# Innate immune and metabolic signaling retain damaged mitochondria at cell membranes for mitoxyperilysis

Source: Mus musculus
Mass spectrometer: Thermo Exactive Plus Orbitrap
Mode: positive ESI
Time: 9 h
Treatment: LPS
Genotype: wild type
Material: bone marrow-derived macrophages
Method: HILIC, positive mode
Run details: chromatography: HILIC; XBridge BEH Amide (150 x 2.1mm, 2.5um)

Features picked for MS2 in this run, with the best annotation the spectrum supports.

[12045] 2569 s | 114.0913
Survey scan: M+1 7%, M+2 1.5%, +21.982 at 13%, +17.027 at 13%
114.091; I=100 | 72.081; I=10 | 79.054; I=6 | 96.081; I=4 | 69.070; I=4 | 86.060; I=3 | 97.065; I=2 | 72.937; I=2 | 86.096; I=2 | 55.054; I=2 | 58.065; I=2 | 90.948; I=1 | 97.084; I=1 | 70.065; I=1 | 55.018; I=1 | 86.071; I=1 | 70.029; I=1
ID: The ion is C6H12NO+. Estimated probability 1.00.
Peak assignments: 55.018: C3H3O+; 55.054: C4H7+; 58.065: C3H8N+; 69.070: C5H9+; 70.029: C3H4NO+; 70.065: C4H8N+; 72.081: C4H10N+; 79.054: C6H7+; 86.060: C4H8NO+; 86.096: C5H12N+; 96.081: C6H10N+; 97.065: C6H9O+; 114.091: C6H12NO+ precursor

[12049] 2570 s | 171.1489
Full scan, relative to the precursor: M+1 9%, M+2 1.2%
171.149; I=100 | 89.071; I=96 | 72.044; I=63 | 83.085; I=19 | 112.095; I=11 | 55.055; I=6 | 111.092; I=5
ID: Likely formula C9H18N2O ([M+H]+, ion C9H19N2O+). Estimated probability 0.91.
Peak assignments: 55.055: C4H7+; 72.044: C3H6NO+; 83.085: C6H11+; 89.071: C3H9N2O+; 111.092: C6H11N2+; 171.149: C9H19N2O+ precursor
Structure candidates for C9H18N2O [M+H]+, most likely first: 3-Cyclohexyl-1,1-dimethylurea, CN(C)C(=O)NC1CCCCC1: 0.28; other: 0.72

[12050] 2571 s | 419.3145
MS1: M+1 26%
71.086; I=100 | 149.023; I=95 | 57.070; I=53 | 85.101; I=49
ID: Formula only (level 4): ion C26H43O4+; adduct uncertain.
Peak assignments: 57.070: C4H9+; 71.086: C5H11+; 85.101: C6H13+; 149.023: C8H5O3+

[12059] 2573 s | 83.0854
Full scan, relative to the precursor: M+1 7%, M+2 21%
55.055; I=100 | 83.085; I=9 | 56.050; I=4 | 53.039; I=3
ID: The ion is C6H11+. Estimated probability 0.99.
Peak assignments: 55.055: C4H7+; 83.085: C6H11+ precursor

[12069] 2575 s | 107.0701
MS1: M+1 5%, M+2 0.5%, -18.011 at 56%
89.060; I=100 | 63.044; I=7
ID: The ion is C4H11O3+. Estimated probability 1.00.
Peak assignments: 63.044: C2H7O2+; 89.060: C4H9O2+
Structure candidates for C4H10O3 [M+H]+, most likely first: Diethylene glycol, OCCOCCO: 0.09; 1,2,4-Butanetriol, OCCC(O)CO: 0.06; other: 0.85
